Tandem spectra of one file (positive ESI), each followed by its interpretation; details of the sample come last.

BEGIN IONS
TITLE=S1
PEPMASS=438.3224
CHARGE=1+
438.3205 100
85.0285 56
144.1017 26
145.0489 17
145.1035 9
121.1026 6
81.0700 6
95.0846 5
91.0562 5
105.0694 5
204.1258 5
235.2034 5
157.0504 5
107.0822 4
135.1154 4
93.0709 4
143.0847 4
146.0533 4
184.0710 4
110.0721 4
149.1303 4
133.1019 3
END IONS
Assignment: Level 3: CAR 18:3;O | C25H43NO5 | [M+H]+. Eluted at 6.2 min.
Assigned peaks: 81.0700 C6H9+ | 85.0285 C4H5O2+ | 93.0709 C7H9+ | 105.0694 C8H9+ | 133.1019 C10H13+ | 144.1017 C7H14NO2+ | 157.0504 C7H9O4+ | 438.3205 C25H44NO5+ precursor

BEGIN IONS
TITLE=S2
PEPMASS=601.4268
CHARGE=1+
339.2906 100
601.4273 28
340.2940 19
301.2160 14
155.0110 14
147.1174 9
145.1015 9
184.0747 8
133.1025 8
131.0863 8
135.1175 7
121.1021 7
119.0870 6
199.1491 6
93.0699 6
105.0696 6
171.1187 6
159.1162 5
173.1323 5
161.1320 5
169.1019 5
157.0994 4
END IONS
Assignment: Composition C40H57O4+; not identified further. Confidence 0.93. Eluted at 7.0 min.
Assigned peaks: 93.0699 C7H9+ | 105.0696 C8H9+ | 121.1021 C9H13+ | 131.0863 C10H11+ | 133.1025 C10H13+ | 135.1175 C10H15+ | 145.1015 C11H13+ | 147.1174 C11H15+ | 161.1320 C12H17+ | 169.1019 C13H13+ | 173.1323 C13H17+ | 199.1491 C15H19+ | 301.2160 C20H29O2+ | 339.2906 C21H39O3+ | 601.4273 C40H57O4+ precursor

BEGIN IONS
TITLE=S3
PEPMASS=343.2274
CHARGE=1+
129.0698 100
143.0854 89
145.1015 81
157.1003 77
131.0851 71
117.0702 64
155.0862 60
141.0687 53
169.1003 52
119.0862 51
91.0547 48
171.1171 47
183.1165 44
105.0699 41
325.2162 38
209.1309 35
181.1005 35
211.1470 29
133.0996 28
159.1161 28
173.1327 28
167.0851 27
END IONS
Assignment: Composition C22H31O3+; not identified further. Confidence 1.00. Eluted at 6.6 min.
Assigned peaks: 91.0547 C7H7+ | 105.0699 C8H9+ | 117.0702 C9H9+ | 119.0862 C9H11+ | 129.0698 C10H9+ | 131.0851 C10H11+ | 143.0854 C11H11+ | 145.1015 C11H13+ (C11H18O3 lost) | 155.0862 C12H11+ (C10H20O3 lost) | 167.0851 C13H11+ (C9H20O3 lost) | 171.1171 C13H15+ (C9H16O3 lost) | 173.1327 C13H17+ (C9H14O3 lost) | 183.1165 C14H15+ (C8H16O3 lost) | 325.2162 C22H29O2+ (H2O lost)
Possible structures for C22H32O4 [M+H-H2O]+ (probability): 28% Iloprost, CC#CCC(C)C(O)C=CC1C(O)CC2CC(=CCCCC(=O)O)CC21 | 72% something else

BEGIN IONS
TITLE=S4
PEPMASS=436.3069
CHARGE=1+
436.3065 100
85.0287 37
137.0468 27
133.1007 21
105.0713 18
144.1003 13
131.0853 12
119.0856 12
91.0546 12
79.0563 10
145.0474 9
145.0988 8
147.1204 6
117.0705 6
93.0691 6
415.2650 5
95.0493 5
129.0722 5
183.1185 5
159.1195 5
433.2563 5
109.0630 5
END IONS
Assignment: Composition C25H42NO5+; not identified further. Confidence 0.94. Eluted at 6.0 min.
Assigned peaks: 85.0287 C4H5O2+ | 91.0546 C7H7+ | 95.0493 C6H7O+ | 117.0705 C9H9+ | 119.0856 C9H11+ | 131.0853 C10H11+ | 133.1007 C10H13+ | 137.0468 C7H7NO2+• | 436.3065 C25H42NO5+ precursor

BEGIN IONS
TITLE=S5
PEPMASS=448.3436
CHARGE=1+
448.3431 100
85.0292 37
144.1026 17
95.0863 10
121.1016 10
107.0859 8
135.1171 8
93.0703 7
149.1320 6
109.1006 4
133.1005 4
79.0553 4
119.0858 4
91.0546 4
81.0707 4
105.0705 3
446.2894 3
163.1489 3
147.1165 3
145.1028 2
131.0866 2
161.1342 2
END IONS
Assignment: acylcarnitine; CAR 20:4; C27H45NO4; [M+H]+. The chain is known only by its carbons and double bonds. Eluted at 7.1 min.
Assigned peaks: 79.0553 C6H7+ | 81.0707 C6H9+ | 85.0292 C4H5O2+ | 91.0546 C7H7+ | 93.0703 C7H9+ | 95.0863 C7H11+ | 105.0705 C8H9+ | 107.0859 C8H11+ | 109.1006 C8H13+ | 119.0858 C9H11+ | 121.1016 C9H13+ | 131.0866 C10H11+ | 135.1171 C10H15+ | 144.1026 C7H14NO2+ | 147.1165 C11H15+ | 149.1320 C11H17+ | 163.1489 C12H19+ | 448.3431 C27H46NO4+ precursor

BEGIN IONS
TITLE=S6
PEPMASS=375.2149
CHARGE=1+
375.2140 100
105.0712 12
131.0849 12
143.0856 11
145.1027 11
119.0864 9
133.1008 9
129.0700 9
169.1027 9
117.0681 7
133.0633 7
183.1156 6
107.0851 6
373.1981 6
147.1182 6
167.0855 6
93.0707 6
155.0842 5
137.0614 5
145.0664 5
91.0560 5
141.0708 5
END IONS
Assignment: Composition C20H32NaO5+; not identified further. Confidence 0.94. Eluted at 5.2 min.
Assigned peaks: 93.0707 C7H9+ | 105.0712 C8H9+ | 107.0851 C8H11+ | 119.0864 C9H11+ | 129.0700 C10H9+ | 133.0633 C7H10NaO+ | 133.1008 C10H13+ | 141.0708 C11H9+ | 143.0856 C11H11+ | 147.1182 C11H15+ | 167.0855 C13H11+ | 375.2140 C20H32NaO5+ precursor

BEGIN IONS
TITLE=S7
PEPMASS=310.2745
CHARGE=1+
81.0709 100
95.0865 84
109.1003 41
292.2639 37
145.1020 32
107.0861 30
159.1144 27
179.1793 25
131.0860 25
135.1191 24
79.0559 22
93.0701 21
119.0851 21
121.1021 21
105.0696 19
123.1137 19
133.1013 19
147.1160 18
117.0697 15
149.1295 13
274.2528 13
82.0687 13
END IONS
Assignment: Composition C19H36NO2+; not identified further. Confidence 1.00. Eluted at 6.4 min.
Assigned peaks: 81.0709 C6H9+ | 93.0701 C7H9+ | 95.0865 C7H11+ | 105.0696 C8H9+ | 107.0861 C8H11+ | 117.0697 C9H9+ (C10H27NO2 lost) | 119.0851 C9H11+ (C10H25NO2 lost) | 121.1021 C9H13+ (C10H23NO2 lost) | 131.0860 C10H11+ (C9H25NO2 lost) | 133.1013 C10H13+ (C9H23NO2 lost) | 145.1020 C11H13+ (C8H23NO2 lost) | 179.1793 C13H23+ (C6H13NO2 lost) | 274.2528 C19H32N+ (2 H2O lost) | 292.2639 C19H34NO+ (H2O lost)

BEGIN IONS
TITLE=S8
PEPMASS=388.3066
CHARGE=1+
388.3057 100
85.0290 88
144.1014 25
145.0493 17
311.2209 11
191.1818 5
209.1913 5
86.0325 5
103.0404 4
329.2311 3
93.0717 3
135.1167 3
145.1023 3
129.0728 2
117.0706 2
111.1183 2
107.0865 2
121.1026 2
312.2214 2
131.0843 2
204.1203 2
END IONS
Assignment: [M+H]+ of CAR 14:0;O, C21H41NO5 (rule-based lipid annotation). The places of the oxygens and of any double bond are not determined. Eluted at 6.0 min.
Assigned peaks: 85.0290 C4H5O2+ | 144.1014 C7H14NO2+ | 145.0493 C6H9O4+ | 209.1913 C14H25O+ (C7H17NO4 lost) | 388.3057 C21H42NO5+ precursor

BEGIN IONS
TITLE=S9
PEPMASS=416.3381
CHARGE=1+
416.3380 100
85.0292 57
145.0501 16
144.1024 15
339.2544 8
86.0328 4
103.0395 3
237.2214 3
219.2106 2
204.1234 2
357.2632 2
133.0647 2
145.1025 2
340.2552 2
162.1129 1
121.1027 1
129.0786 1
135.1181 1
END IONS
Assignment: acylcarnitine; CAR 16:0;O; C23H45NO5; [M+H]+. Eluted at 6.7 min.
Assigned peaks: 85.0292 C4H5O2+ | 103.0395 C4H7O3+ | 144.1024 C7H14NO2+ | 145.0501 C6H9O4+ | 237.2214 C16H29O+ (C7H17NO4 lost) | 339.2544 C20H35O4+ (C3H11NO lost) | 416.3380 C23H46NO5+ precursor

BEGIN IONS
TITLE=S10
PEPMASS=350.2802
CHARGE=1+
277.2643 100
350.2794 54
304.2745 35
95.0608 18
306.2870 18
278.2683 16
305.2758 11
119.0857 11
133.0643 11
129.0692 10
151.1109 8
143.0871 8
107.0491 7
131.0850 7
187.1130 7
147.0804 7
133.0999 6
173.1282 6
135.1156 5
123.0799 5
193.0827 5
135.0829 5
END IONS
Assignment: Likely formula C20H35N3O2 ([M+H]+, ion C20H36N3O2+). Confidence 0.91. Eluted at 5.5 min.
Assigned peaks: 95.0608 C5H7N2+ | 107.0491 C7H7O+ | 119.0857 C9H11+ | 123.0799 C8H11O+ | 129.0692 C10H9+ | 131.0850 C10H11+ | 133.0643 C9H9O+ | 147.0804 C10H11O+ | 173.1282 C8H17N2O2+ (C12H19N lost) | 187.1130 C13H15O+ (C7H21N3O lost) | 277.2643 C18H33N2+ (C2H3NO2 lost) | 304.2745 C19H34N3+ (CH2O2 lost) | 350.2794 C20H36N3O2+ precursor

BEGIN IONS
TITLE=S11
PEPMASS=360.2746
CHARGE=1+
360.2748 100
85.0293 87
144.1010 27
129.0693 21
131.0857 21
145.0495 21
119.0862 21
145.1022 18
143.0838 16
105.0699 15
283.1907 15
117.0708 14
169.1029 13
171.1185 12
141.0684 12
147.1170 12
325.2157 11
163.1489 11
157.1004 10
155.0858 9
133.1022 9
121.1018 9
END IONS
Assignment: CAR 12:0;O, C19H37NO5, [M+H]+; acylcarnitine by its class-specific fragments. Eluted at 5.4 min.
Assigned peaks: 85.0293 C4H5O2+ | 105.0699 C8H9+ | 117.0708 C9H9+ | 119.0862 C9H11+ | 121.1018 C9H13+ | 129.0693 C10H9+ | 131.0857 C10H11+ | 133.1022 C10H13+ | 145.0495 C6H9O4+ | 145.1022 C11H13+ | 147.1170 C11H15+ | 155.0858 C12H11+ | 163.1489 C12H19+ (C7H19NO5 lost) | 283.1907 C16H27O4+ (C3H11NO lost) | 360.2748 C19H38NO5+ precursor

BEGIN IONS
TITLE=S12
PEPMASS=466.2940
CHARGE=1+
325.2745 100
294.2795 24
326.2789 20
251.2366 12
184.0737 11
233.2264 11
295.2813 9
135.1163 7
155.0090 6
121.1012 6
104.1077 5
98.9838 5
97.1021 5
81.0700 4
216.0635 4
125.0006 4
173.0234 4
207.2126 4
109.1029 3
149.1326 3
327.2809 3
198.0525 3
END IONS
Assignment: Composition C22H45NO7P+; not identified further. Likely class: Glycerophospholipids. Confidence 1.00. Eluted at 6.9 min.
Assigned peaks: 81.0700 C6H9+ | 97.1021 C7H13+ | 98.9838 H4O4P+ | 104.1077 C5H14NO+ | 121.1012 C9H13+ | 125.0006 C2H6O4P+ | 135.1163 C10H15+ | 216.0635 C5H15NO6P+ | 233.2264 C17H29+ | 251.2366 C17H31O+ | 294.2795 C19H36NO+ (C3H9O6P lost) | 325.2745 C20H37O3+ (C2H8NO4P lost)

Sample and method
Source given for the study: food metagenome
Mass spectrometer: maXis
Extract: ethanol
Method: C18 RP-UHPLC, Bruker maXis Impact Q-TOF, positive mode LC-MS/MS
Material: food and beverage
Project: Global Foodomics dataset 3500
MassIVE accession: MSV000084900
